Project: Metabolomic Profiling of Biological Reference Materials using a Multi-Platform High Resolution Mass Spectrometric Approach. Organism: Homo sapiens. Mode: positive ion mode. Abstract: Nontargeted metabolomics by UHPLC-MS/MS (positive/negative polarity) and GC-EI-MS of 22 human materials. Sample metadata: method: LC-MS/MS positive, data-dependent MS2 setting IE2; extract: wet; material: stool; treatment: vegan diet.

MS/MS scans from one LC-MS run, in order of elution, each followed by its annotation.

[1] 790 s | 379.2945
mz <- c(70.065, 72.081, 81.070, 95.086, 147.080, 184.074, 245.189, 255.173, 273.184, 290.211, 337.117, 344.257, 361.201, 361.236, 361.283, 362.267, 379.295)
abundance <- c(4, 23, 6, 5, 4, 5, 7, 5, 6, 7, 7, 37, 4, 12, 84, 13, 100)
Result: Ion C22H39N2O3+, likely [M+H]+ of C22H38N2O3; structure open.
Annotated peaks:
379.295 = C22H39N2O3+ precursor
361.283 = C22H37N2O2+
344.257 = C22H34NO2+
290.211 = C18H28NO2+
245.189 = C17H25O+
147.080 = C10H11O+
95.086 = C7H11+
81.070 = C6H9+
72.081 = C4H10N+
70.065 = C4H8N+

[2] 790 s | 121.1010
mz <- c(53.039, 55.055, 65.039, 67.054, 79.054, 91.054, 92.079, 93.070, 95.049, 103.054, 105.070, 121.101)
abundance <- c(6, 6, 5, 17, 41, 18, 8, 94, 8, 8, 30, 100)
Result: Ion formula C9H13+; adduct and structure open.
Annotated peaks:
121.101 = C9H13+ precursor
105.070 = C8H9+
93.070 = C7H9+
91.054 = C7H7+
79.054 = C6H7+
67.054 = C5H7+
65.039 = C5H5+
55.055 = C4H7+
53.039 = C4H5+

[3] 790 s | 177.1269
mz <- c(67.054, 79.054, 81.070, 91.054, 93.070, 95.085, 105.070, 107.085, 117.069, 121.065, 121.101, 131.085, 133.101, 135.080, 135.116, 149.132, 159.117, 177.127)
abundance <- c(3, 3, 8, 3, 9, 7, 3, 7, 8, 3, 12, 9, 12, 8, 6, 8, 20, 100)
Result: Ion formula C12H17O+; adduct and structure open.
Annotated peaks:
177.127 = C12H17O+ precursor
159.117 = C12H15+
149.132 = C11H17+
135.116 = C10H15+
135.080 = C9H11O+
133.101 = C10H13+
131.085 = C10H11+
121.101 = C9H13+
121.065 = C8H9O+
117.069 = C9H9+
107.085 = C8H11+
105.070 = C8H9+
95.085 = C7H11+
93.070 = C7H9+
91.054 = C7H7+
81.070 = C6H9+
79.054 = C6H7+
67.054 = C5H7+

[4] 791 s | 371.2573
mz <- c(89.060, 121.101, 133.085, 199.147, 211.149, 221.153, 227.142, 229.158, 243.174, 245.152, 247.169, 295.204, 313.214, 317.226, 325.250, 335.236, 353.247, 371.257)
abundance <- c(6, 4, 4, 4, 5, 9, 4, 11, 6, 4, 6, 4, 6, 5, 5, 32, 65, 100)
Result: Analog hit: Hyodeoxycholic acid | CC(CCC(=O)O)C1CCC2C3CC(O)C4CC(O)CCC4(C)C3CCC12C | [M+H-H2O]+ | delta -4.0313 | -H4. That gives C24H35O3+. The scaffold is a hypothesis.
Annotated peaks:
371.257 = C24H35O3+ precursor
353.247 = C24H33O2+
335.236 = C24H31O+
317.226 = C24H29+
247.169 = C16H23O2+
243.174 = C17H23O+
229.158 = C16H21O+
221.153 = C14H21O2+
211.149 = C16H19+
199.147 = C15H19+
121.101 = C9H13+

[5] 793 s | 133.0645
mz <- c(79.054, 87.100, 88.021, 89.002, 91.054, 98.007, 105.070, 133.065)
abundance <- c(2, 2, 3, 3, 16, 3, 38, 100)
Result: Ion formula C9H9O+; adduct and structure open.
Annotated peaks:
133.065 = C9H9O+ precursor
105.070 = C8H9+
91.054 = C7H7+
79.054 = C6H7+

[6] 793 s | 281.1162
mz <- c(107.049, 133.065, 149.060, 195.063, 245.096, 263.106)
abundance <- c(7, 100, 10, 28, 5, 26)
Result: Ion formula C18H17O3+; adduct and structure open. Likely class: Furanoid lignans.
Candidates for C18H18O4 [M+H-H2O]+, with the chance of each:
0.30 Enterolactone, O=C1OCC(Cc2cccc(O)c2)C1Cc1cccc(O)c1
0.70 none of these
Annotated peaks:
263.106 = C18H15O2+
245.096 = C18H13O+
149.060 = C9H9O2+
133.065 = C9H9O+
107.049 = C7H7O+

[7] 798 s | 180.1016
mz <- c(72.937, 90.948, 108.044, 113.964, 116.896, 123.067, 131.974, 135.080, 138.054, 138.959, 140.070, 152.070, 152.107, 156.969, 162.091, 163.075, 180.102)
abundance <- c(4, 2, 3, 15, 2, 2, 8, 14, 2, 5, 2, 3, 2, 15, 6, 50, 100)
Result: Ion C10H14NO2+, likely [M+H]+ of C10H13NO2; structure open.
Candidates, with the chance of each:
0.15 Ethylnorepinephrine, CCC(N)C(O)c1ccc(O)c(O)c1 as [M+H-H2O]+
0.06 4-amino-8-methyl-3,4-dihydro-2H-chromen-5-ol, Cc1ccc(O)c2c1OCCC2N as [M+H]+
0.04 4-amino-2-methyl-3,4-dihydro-2H-chromen-7-ol, CC1CC(N)c2ccc(O)cc2O1 as [M+H]+
0.75 none of these
Annotated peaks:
180.102 = C10H14NO2+ precursor
163.075 = C10H11O2+
162.091 = C10H12NO+
152.107 = C9H14NO+
152.070 = C8H10NO2+
140.070 = C7H10NO2+
138.054 = C7H8NO2+
135.080 = C9H11O+
108.044 = C6H6NO+

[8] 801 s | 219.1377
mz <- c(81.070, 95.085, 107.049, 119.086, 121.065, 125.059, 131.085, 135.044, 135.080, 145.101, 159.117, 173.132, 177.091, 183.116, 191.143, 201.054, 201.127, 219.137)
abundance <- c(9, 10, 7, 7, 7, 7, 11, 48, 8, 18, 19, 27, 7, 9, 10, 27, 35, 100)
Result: Ion formula C14H19O2+; adduct and structure open.
Annotated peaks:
219.137 = C14H19O2+ precursor
201.127 = C14H17O+
191.143 = C13H19O+
183.116 = C14H15+
177.091 = C11H13O2+
173.132 = C13H17+
159.117 = C12H15+
145.101 = C11H13+
135.080 = C9H11O+
135.044 = C8H7O2+
131.085 = C10H11+
125.059 = C7H9O2+
121.065 = C8H9O+
119.086 = C9H11+
107.049 = C7H7O+
95.085 = C7H11+
81.070 = C6H9+
